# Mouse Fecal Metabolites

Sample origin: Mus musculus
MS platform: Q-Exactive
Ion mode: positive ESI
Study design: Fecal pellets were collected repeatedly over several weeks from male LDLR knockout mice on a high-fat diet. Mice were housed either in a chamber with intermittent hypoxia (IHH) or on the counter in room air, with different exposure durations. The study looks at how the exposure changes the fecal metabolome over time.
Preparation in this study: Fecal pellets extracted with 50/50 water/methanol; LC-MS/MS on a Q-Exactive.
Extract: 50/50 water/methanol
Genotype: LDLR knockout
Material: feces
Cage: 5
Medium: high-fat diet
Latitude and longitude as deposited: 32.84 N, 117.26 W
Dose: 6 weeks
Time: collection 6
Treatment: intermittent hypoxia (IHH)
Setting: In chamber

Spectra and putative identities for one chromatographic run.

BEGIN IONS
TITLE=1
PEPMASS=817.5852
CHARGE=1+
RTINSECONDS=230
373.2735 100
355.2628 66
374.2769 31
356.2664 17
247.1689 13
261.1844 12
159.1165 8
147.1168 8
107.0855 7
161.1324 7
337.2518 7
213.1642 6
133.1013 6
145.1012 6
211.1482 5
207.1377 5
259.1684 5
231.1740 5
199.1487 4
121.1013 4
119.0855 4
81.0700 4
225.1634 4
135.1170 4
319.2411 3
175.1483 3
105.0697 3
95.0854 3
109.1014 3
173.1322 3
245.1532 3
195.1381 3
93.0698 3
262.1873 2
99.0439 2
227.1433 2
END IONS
Ion formula C48H81O10+; adduct and structure open. Confidence 1.00.
Candidates for C24H40O5 [2M+H]+, with the chance of each: cholic acid, CC(CCC(=O)O)C1CCC2C3C(O)CC4CC(O)CCC4(C)C3CC(O)C12C 30%; other 70%
Peak assignments: 373.2735 C24H37O3+; 355.2628 C24H35O2+; 337.2518 C24H33O+; 261.1844 C17H25O2+; 259.1684 C17H23O2+; 247.1689 C16H23O2+; 231.1740 C16H23O+; 213.1642 C16H21+; 211.1482 C16H19+; 207.1377 C13H19O2+; 199.1487 C15H19+; 161.1324 C12H17+; 159.1165 C12H15+; 147.1168 C11H15+; 145.1012 C11H13+; 133.1013 C10H13+; 121.1013 C9H13+; 107.0855 C8H11+

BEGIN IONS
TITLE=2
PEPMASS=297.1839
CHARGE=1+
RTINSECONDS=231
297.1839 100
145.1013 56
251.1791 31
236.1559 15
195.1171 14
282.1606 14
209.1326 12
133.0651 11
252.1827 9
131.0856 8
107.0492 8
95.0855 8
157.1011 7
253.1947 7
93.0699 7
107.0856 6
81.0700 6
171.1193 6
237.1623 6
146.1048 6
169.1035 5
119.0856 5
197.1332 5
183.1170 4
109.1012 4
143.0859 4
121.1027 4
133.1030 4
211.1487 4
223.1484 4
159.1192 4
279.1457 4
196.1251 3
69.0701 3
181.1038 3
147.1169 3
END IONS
Ion formula C20H25O2+; adduct and structure open. Likely class: Prenol lipids. Confidence 1.00.
Peak assignments: 297.1839 C20H25O2+ precursor; 282.1606 C19H22O2+•; 253.1947 C19H25+ loss of CO2; 251.1791 C19H23+ loss of CH2O2; 237.1623 C18H21+ loss of C2H4O2; 236.1559 C18H20+•; 223.1484 C17H19+ loss of C3H6O2; 211.1487 C16H19+ loss of C4H6O2; 209.1326 C16H17+ loss of C4H8O2; 197.1332 C15H17+; 195.1171 C15H15+; 183.1170 C14H15+; 157.1011 C12H13+; 147.1169 C11H15+; 145.1013 C11H13+; 143.0859 C11H11+; 133.0651 C9H9O+; 131.0856 C10H11+; 119.0856 C9H11+; 109.1012 C8H13+; 107.0856 C8H11+; 107.0492 C7H7O+; 95.0855 C7H11+; 93.0699 C7H9+; 81.0700 C6H9+; 69.0701 C5H9+

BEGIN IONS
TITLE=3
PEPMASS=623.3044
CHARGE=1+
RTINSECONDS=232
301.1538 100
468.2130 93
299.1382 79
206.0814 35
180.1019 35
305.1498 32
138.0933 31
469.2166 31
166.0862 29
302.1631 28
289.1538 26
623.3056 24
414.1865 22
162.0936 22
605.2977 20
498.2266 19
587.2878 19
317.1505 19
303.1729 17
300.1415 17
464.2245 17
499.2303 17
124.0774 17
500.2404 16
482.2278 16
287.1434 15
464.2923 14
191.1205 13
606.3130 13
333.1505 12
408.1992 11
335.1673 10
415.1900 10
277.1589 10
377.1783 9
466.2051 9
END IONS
Likely formula C33H42N4O8 ([M+H]+, ion C33H43N4O8+). Confidence 0.94.
Peak assignments: 623.3056 C33H43N4O8+ precursor; 605.2977 C33H41N4O7+ loss of H2O; 587.2878 C33H39N4O6+ loss of 2 H2O; 499.2303 C28H35O8+; 482.2278 C26H32N3O6+; 468.2130 C25H30N3O6+; 464.2923 C28H38N3O3+; 464.2245 C31H30NO3+; 408.1992 C21H30NO7+; 333.1505 C22H21O3+; 317.1505 C17H21N2O4+; 305.1498 C16H21N2O4+; 301.1538 C17H21N2O3+; 299.1382 C17H19N2O3+; 289.1538 C16H21N2O3+; 277.1589 C20H21O+; 206.0814 C11H12NO3+; 180.1019 C10H14NO2+; 166.0862 C9H12NO2+

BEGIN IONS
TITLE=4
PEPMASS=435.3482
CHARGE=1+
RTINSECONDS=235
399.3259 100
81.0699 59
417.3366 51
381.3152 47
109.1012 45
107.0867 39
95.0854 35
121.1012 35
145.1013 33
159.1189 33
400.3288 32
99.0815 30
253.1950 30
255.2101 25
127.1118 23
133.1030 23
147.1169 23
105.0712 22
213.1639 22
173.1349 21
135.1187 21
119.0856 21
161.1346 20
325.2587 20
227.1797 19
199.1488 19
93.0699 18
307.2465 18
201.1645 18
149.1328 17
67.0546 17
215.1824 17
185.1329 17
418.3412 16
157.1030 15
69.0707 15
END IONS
Ion formula C27H47O4+; adduct and structure open. Confidence 0.95.
Peak assignments: 417.3366 C27H45O3+ loss of H2O; 399.3259 C27H43O2+ loss of 2 H2O; 381.3152 C27H41O+ loss of 3 H2O; 227.1797 C17H23+; 213.1639 C16H21+; 201.1645 C15H21+; 199.1488 C15H19+; 185.1329 C14H17+; 149.1328 C11H17+; 147.1169 C11H15+; 145.1013 C11H13+; 127.1118 C8H15O+; 121.1012 C9H13+; 119.0856 C9H11+; 109.1012 C8H13+; 107.0867 C8H11+; 99.0815 C6H11O+; 95.0854 C7H11+; 93.0699 C7H9+; 81.0699 C6H9+; 69.0707 C5H9+; 67.0546 C5H7+

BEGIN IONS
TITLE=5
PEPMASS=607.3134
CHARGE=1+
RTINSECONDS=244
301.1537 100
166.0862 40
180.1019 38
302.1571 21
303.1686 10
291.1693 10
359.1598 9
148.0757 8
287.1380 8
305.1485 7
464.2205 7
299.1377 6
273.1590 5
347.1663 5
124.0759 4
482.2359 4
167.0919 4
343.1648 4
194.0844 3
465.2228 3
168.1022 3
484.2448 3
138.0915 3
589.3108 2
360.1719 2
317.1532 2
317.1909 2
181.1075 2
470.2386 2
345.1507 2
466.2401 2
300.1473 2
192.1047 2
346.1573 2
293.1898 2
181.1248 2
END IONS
Likely formula C33H42N4O7 ([M+H]+, ion C33H43N4O7+). Likely class: Tetrapyrroles and derivatives. Confidence 0.93.
Peak assignments: 359.1598 C19H23N2O5+; 347.1663 C23H23O3+; 305.1485 C16H21N2O4+; 303.1686 C17H23N2O3+; 301.1537 C17H21N2O3+; 299.1377 C17H19N2O3+; 291.1693 C16H23N2O3+; 287.1380 C16H19N2O3+; 273.1590 C16H21N2O2+; 180.1019 C10H14NO2+; 166.0862 C9H12NO2+; 148.0757 C9H10NO+; 124.0759 C7H10NO+

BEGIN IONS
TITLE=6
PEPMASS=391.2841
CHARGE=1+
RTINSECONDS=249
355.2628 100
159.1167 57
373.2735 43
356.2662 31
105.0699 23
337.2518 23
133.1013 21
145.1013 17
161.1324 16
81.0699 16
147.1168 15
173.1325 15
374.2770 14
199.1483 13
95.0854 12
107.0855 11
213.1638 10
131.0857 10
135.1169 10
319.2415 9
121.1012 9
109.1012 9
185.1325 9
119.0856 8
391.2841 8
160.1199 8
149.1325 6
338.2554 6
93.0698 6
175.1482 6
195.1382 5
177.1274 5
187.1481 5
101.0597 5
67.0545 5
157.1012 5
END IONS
Ion formula C24H39O4+; adduct and structure open. Confidence 1.00.
Peak assignments: 391.2841 C24H39O4+ precursor; 373.2735 C24H37O3+ loss of H2O; 355.2628 C24H35O2+ loss of 2 H2O; 337.2518 C24H33O+ loss of 3 H2O; 319.2415 C24H31+ loss of H8O4; 213.1638 C16H21+; 199.1483 C15H19+; 195.1382 C12H19O2+; 187.1481 C14H19+; 185.1325 C14H17+; 177.1274 C12H17O+; 175.1482 C13H19+; 173.1325 C13H17+; 161.1324 C12H17+; 159.1167 C12H15+; 157.1012 C12H13+; 149.1325 C11H17+; 147.1168 C11H15+; 145.1013 C11H13+; 135.1169 C10H15+; 133.1013 C10H13+; 131.0857 C10H11+; 121.1012 C9H13+; 119.0856 C9H11+; 109.1012 C8H13+; 107.0855 C8H11+; 105.0699 C8H9+; 101.0597 C5H9O2+; 95.0854 C7H11+; 93.0698 C7H9+; 81.0699 C6H9+; 67.0545 C5H7+

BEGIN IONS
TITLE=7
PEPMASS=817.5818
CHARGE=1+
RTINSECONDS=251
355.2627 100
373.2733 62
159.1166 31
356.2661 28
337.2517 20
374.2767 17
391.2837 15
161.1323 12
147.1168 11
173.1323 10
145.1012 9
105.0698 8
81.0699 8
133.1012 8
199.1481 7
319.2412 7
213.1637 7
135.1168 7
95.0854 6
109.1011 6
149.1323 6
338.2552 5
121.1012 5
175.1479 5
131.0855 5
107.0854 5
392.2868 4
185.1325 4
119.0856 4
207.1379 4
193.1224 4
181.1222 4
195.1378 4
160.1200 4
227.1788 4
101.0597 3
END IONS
Ion formula C48H81O10+; adduct and structure open. Confidence 1.00.
Candidates for C24H40O5 [2M+H]+, with the chance of each: Muricholic acid, CC(CCC(=O)O)C1CCC2C3C(O)C(O)C4CC(O)CCC4(C)C3CCC12C 30%; other 70%
Peak assignments: 391.2837 C24H39O4+; 373.2733 C24H37O3+; 355.2627 C24H35O2+; 337.2517 C24H33O+; 319.2412 C24H31+; 213.1637 C16H21+; 207.1379 C13H19O2+; 199.1481 C15H19+; 193.1224 C12H17O2+; 185.1325 C14H17+; 175.1479 C13H19+; 173.1323 C13H17+; 161.1323 C12H17+; 159.1166 C12H15+; 149.1323 C11H17+; 147.1168 C11H15+; 145.1012 C11H13+; 135.1168 C10H15+; 133.1012 C10H13+; 131.0855 C10H11+; 121.1012 C9H13+; 119.0856 C9H11+; 109.1011 C8H13+; 107.0854 C8H11+; 105.0698 C8H9+; 95.0854 C7H11+; 81.0699 C6H9+

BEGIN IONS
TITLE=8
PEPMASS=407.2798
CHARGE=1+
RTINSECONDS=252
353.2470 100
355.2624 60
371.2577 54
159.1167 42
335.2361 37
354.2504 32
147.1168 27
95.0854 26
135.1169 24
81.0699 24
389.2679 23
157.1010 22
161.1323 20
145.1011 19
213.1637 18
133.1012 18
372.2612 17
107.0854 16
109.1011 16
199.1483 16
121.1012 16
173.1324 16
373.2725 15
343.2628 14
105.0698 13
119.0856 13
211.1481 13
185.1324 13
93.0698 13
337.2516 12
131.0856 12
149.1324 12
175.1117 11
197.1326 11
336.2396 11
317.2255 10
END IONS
[M+H]+ of C24H38O5; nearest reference CC(CCC(=O)O)C1CCC2C3C(=O)C(O)C4CC(O)CCC4(C)C3CCC12C, or a close isomer. The isomer 3-alpha-7-beta-12-keto (CC(CCC(=O)O)C1CCC2C3C(O)CC4CC(O)CCC4(C)C3CC(=O)C12C) fits about as well.
Peak assignments: 389.2679 C24H37O4+ loss of H2O; 371.2577 C24H35O3+ loss of 2 H2O; 353.2470 C24H33O2+ loss of 3 H2O; 343.2628 C23H35O2+ loss of CH2O2 + H2O; 335.2361 C24H31O+ loss of H8O4; 317.2255 C24H29+ loss of H10O5; 211.1481 C16H19+; 199.1483 C15H19+; 197.1326 C15H17+; 185.1324 C14H17+; 175.1117 C12H15O+; 173.1324 C13H17+; 161.1323 C12H17+; 159.1167 C12H15+; 157.1010 C12H13+; 149.1324 C11H17+; 147.1168 C11H15+; 145.1011 C11H13+; 135.1169 C10H15+; 133.1012 C10H13+; 131.0856 C10H11+; 121.1012 C9H13+; 119.0856 C9H11+; 109.1011 C8H13+; 107.0854 C8H11+; 105.0698 C8H9+; 95.0854 C7H11+; 93.0698 C7H9+; 81.0699 C6H9+

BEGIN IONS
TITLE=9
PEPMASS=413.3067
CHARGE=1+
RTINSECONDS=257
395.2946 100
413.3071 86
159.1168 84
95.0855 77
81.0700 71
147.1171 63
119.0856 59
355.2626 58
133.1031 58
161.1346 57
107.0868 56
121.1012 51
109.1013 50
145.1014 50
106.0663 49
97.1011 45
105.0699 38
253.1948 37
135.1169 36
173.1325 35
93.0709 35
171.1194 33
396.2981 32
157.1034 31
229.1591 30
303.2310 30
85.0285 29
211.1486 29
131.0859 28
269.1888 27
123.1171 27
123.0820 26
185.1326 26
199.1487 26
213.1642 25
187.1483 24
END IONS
Ion formula C27H41O3+; adduct and structure open. Likely class: Steroids and steroid derivatives. Confidence 1.00.
Peak assignments: 413.3071 C27H41O3+ precursor; 395.2946 C27H39O2+ loss of H2O; 355.2626 C24H35O2+ loss of C3H6O; 303.2310 C20H31O2+; 269.1888 C19H25O+; 253.1948 C19H25+; 229.1591 C16H21O+; 213.1642 C16H21+; 211.1486 C16H19+; 199.1487 C15H19+; 187.1483 C14H19+; 185.1326 C14H17+; 173.1325 C13H17+; 159.1168 C12H15+; 147.1171 C11H15+; 145.1014 C11H13+; 135.1169 C10H15+; 131.0859 C10H11+; 123.1171 C9H15+; 121.1012 C9H13+; 119.0856 C9H11+; 109.1013 C8H13+; 105.0699 C8H9+; 97.1011 C7H13+; 95.0855 C7H11+; 93.0709 C7H9+; 85.0285 C4H5O2+; 81.0700 C6H9+

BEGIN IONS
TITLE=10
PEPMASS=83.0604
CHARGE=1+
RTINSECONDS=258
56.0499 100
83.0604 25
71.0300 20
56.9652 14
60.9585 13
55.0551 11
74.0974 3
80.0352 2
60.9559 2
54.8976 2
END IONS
Likely formula C4H6N2 ([M+H]+, ion C4H7N2+). Confidence 0.94.
Candidates for C4H6N2 [M+H]+, with the chance of each: Fomepizole, Cc1cn[nH]c1 48%; 4-methylimidazole, Cc1cnc[nH]1 6%; other 46%
Peak assignments: 83.0604 C4H7N2+ precursor; 56.0499 C3H6N+ loss of HCN

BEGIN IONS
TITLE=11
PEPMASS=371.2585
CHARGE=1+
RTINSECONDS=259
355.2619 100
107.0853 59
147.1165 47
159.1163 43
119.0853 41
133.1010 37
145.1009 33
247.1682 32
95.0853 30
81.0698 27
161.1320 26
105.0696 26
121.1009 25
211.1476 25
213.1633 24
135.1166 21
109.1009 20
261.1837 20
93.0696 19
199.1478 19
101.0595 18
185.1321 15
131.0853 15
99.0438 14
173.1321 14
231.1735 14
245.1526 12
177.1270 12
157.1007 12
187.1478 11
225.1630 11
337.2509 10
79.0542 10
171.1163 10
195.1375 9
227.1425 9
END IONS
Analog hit: cholic acid | CC(CCC(=O)O)C1CCC2C3C(O)CC4CC(O)CCC4(C)C3CC(O)C12C | [M+H-2H2O]+ | delta -2.0157 | -H2. That gives C24H35O3+. Treat the relationship as a lead only.
Peak assignments: 261.1837 C17H25O2+; 247.1682 C16H23O2+; 245.1526 C16H21O2+; 227.1425 C16H19O+; 225.1630 C17H21+; 213.1633 C16H21+; 211.1476 C16H19+; 199.1478 C15H19+; 187.1478 C14H19+; 185.1321 C14H17+; 173.1321 C13H17+; 171.1163 C13H15+; 161.1320 C12H17+; 159.1163 C12H15+; 157.1007 C12H13+; 147.1165 C11H15+; 145.1009 C11H13+; 135.1166 C10H15+; 133.1010 C10H13+; 131.0853 C10H11+; 121.1009 C9H13+; 119.0853 C9H11+; 109.1009 C8H13+; 107.0853 C8H11+; 105.0696 C8H9+; 101.0595 C5H9O2+; 99.0438 C5H7O2+; 95.0853 C7H11+; 93.0696 C7H9+; 81.0698 C6H9+; 79.0542 C6H7+

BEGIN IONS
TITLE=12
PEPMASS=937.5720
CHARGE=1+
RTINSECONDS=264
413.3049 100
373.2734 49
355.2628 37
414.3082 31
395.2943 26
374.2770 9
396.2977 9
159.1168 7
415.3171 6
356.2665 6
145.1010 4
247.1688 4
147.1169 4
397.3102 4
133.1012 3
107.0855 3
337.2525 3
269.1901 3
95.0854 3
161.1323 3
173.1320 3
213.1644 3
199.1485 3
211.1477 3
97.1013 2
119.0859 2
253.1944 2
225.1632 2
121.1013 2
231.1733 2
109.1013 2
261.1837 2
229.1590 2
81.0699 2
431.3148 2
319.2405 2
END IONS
Not annotated.

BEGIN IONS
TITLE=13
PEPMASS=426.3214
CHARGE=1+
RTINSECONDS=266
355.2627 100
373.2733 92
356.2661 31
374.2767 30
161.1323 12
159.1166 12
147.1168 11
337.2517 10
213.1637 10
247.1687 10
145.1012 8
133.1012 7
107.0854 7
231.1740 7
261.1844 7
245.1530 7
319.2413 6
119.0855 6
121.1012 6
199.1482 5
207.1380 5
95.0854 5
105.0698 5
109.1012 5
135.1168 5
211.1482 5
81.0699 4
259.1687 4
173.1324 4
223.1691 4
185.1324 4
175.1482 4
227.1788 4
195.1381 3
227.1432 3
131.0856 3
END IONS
Neutral formula C24H40O5 ([M+NH4]+); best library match cholic acid, SMILES CC(CCC(=O)O)C1CCC2C3C(O)CC4CC(O)CCC4(C)C3CC(O)C12C. Isomers are not excluded.
Peak assignments: 373.2733 C24H37O3+ loss of 2 H2O + NH3; 355.2627 C24H35O2+ loss of H9NO3; 337.2517 C24H33O+ loss of H11NO4; 227.1788 C17H23+; 227.1432 C16H19O+; 213.1637 C16H21+; 199.1482 C15H19+; 185.1324 C14H17+; 173.1324 C13H17+; 161.1323 C12H17+; 159.1166 C12H15+; 147.1168 C11H15+; 145.1012 C11H13+; 135.1168 C10H15+; 133.1012 C10H13+; 131.0856 C10H11+; 121.1012 C9H13+; 119.0855 C9H11+; 107.0854 C8H11+; 105.0698 C8H9+; 95.0854 C7H11+; 81.0699 C6H9+

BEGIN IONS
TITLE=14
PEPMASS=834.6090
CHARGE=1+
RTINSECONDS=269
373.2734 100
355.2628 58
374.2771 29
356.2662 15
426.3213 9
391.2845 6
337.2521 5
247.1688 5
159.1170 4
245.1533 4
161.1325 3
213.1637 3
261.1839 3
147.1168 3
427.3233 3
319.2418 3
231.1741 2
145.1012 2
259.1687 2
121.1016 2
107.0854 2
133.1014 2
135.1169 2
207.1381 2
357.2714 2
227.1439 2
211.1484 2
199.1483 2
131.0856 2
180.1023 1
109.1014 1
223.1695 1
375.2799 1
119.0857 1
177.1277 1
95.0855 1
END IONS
Ion formula C48H84NO10+; adduct and structure open. Confidence 0.95.
Peak assignments: 426.3213 C24H44NO5+; 391.2845 C24H39O4+; 373.2734 C24H37O3+; 355.2628 C24H35O2+; 337.2521 C24H33O+; 247.1688 C16H23O2+

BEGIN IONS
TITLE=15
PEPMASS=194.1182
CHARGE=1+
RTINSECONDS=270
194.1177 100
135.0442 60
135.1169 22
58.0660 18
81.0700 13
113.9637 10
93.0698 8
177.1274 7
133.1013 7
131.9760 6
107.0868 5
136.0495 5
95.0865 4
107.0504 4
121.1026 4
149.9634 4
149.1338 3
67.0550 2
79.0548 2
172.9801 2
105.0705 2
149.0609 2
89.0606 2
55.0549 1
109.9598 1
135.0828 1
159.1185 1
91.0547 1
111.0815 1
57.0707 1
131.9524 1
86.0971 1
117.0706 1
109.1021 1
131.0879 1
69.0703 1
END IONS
Ion formula C11H16NO2+; adduct and structure open. Confidence 1.00.
Candidates for C11H16NO2 [M]+, with the chance of each: (4-carboxyphenyl)methyl-trimethylazanium, C[N+](C)(C)Cc1ccc(C(=O)O)cc1 30%; other 70%
Peak assignments: 194.1177 C11H16NO2+ precursor; 135.1169 C10H15+ loss of CHNO2; 135.0442 C8H7O2+ loss of C3H9N; 133.1013 C10H13+ loss of CH3NO2; 95.0865 C7H11+ loss of C4H5NO2; 93.0698 C7H9+; 81.0700 C6H9+; 58.0660 C3H8N+

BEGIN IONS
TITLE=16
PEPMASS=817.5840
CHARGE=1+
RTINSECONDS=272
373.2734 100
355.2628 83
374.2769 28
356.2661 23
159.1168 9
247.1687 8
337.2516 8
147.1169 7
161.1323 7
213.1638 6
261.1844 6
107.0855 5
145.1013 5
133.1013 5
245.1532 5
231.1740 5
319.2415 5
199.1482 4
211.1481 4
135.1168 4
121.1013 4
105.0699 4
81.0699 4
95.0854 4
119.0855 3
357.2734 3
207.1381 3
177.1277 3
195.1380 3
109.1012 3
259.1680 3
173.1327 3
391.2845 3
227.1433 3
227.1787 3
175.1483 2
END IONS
Ion formula C48H81O10+; adduct and structure open. Likely class: Steroids and steroid derivatives. Confidence 1.00.
Candidates for C24H40O5 [2M+H]+, with the chance of each: cholic acid, CC(CCC(=O)O)C1CCC2C3C(O)CC4CC(O)CCC4(C)C3CC(O)C12C 30%; other 70%
Peak assignments: 373.2734 C24H37O3+; 355.2628 C24H35O2+; 337.2516 C24H33O+; 319.2415 C24H31+; 261.1844 C17H25O2+; 247.1687 C16H23O2+; 245.1532 C16H21O2+; 231.1740 C16H23O+; 213.1638 C16H21+; 211.1481 C16H19+; 199.1482 C15H19+; 161.1323 C12H17+; 159.1168 C12H15+; 147.1169 C11H15+; 145.1013 C11H13+; 133.1013 C10H13+; 107.0855 C8H11+

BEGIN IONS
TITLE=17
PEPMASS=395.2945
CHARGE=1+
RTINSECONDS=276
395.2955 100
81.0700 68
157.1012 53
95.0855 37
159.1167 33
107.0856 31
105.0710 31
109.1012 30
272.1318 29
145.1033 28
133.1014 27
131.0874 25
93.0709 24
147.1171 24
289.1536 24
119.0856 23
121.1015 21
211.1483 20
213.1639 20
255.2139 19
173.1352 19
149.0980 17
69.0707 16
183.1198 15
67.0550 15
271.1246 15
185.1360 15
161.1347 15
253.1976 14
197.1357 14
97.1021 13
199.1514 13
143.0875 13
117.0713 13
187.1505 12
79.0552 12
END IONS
Ion formula C27H39O2+; adduct and structure open. Likely class: Steroids and steroid derivatives. Confidence 1.00.
Peak assignments: 395.2955 C27H39O2+ precursor; 213.1639 C16H21+; 211.1483 C16H19+; 159.1167 C12H15+; 157.1012 C12H13+; 147.1171 C11H15+; 133.1014 C10H13+; 121.1015 C9H13+; 119.0856 C9H11+; 109.1012 C8H13+; 107.0856 C8H11+; 105.0710 C8H9+; 97.1021 C7H13+; 95.0855 C7H11+; 93.0709 C7H9+; 81.0700 C6H9+; 79.0552 C6H7+; 69.0707 C5H9+; 67.0550 C5H7+

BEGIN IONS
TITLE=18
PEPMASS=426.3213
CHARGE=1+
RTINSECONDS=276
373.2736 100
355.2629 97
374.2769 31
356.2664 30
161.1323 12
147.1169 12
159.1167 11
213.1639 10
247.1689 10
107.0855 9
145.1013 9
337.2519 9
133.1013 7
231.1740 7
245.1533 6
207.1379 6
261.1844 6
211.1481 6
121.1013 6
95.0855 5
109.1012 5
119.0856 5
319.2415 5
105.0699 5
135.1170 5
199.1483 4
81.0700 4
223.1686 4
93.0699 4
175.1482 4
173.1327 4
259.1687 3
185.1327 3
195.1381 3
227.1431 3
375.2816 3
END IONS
[M+NH4]+, C24H40O5, CC(CCC(=O)O)C1CCC2C3C(O)CC4CC(O)CCC4(C)C3CC(O)C12C, cholic acid [level 2].
Peak assignments: 373.2736 C24H37O3+ loss of 2 H2O + NH3; 355.2629 C24H35O2+ loss of H9NO3; 337.2519 C24H33O+ loss of H11NO4; 227.1431 C16H19O+; 213.1639 C16H21+; 199.1483 C15H19+; 185.1327 C14H17+; 173.1327 C13H17+; 161.1323 C12H17+; 159.1167 C12H15+; 147.1169 C11H15+; 145.1013 C11H13+; 135.1170 C10H15+; 133.1013 C10H13+; 121.1013 C9H13+; 119.0856 C9H11+; 107.0855 C8H11+; 105.0699 C8H9+; 95.0855 C7H11+; 93.0699 C7H9+; 81.0700 C6H9+
